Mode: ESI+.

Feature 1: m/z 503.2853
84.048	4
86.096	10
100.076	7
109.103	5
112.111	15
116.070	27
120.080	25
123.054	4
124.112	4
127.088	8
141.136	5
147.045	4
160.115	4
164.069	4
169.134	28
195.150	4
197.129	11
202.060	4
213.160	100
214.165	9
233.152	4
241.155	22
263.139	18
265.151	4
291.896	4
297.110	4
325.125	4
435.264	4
Ion C26H39N4O6+, likely [M+H]+ of C26H38N4O6; structure open. Elutes at 242 s.

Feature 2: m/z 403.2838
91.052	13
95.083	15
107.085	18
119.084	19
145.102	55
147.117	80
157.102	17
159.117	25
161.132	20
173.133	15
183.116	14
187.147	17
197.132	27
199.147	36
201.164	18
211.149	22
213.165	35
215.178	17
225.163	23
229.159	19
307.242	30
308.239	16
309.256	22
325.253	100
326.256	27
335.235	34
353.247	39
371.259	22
The ion is C25H39O4+. Likely class: Steroids and steroid derivatives. Elutes at 407 s.

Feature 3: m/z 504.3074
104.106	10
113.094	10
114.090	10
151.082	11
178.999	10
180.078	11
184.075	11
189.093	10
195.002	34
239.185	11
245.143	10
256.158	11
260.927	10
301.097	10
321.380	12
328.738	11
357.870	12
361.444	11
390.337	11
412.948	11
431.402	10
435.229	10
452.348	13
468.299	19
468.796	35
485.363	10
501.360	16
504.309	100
Assigned ions: 180.078 C6H15NO3P+, 104.106 C5H14NO+. Precursor ion composition C25H47NO7P+; no structure assigned. Elutes at 390 s.

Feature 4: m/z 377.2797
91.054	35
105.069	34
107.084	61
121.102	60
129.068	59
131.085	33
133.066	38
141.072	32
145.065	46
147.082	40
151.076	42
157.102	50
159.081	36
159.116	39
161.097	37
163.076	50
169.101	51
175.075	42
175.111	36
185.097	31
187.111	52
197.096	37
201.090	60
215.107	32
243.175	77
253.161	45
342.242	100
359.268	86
Ion formula probably C22H37N2O3+. Elutes at 277 s.

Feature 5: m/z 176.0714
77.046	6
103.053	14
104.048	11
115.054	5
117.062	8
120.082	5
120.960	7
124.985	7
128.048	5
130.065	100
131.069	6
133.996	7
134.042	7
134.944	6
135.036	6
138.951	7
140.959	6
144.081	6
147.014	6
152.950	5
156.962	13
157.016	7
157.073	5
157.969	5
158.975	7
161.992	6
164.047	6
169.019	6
Ion C10H10NO2+, likely [M+H]+ of C10H9NO2; structure open. Elutes at 208 s.

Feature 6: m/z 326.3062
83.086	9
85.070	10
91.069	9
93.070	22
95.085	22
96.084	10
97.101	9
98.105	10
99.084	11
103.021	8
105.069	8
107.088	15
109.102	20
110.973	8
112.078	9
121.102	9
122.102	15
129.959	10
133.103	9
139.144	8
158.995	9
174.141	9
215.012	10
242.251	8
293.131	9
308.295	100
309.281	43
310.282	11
The ion is C20H40NO2+. Elutes at 461 s.

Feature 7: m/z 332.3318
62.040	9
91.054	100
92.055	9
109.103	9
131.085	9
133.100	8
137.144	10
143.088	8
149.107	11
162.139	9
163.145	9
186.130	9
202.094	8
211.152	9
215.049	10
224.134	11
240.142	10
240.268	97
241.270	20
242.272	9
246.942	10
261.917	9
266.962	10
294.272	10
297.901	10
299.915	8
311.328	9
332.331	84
The ion is C23H42N+. Likely class: Benzene and substituted derivatives. Elutes at 418 s.

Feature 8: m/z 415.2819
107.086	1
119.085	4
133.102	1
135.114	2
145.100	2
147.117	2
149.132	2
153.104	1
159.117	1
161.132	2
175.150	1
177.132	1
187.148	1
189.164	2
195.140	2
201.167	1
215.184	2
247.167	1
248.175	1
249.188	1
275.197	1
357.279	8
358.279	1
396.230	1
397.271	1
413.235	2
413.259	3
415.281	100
Fragment formulas: 357.279 C24H37O2+, 161.132 C12H17+, 149.132 C11H17+, 119.085 C9H11+. The ion is C24H40NaO4+. Likely class: Steroids and steroid derivatives. Elutes at 362 s.

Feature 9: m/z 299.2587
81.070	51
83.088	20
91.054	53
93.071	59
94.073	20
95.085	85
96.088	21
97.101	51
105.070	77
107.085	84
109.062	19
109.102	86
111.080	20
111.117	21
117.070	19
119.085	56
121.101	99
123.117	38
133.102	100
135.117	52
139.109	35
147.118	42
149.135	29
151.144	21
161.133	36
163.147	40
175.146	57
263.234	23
The ion is C18H35O3+. Elutes at 403 s.

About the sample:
Source: Mus musculus
Instrument: maXis
Method: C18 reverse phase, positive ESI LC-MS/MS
Material: feces
Treatment: pHMO in drinking water
Time: day of treatment: d1
Treatment stage: Treatment
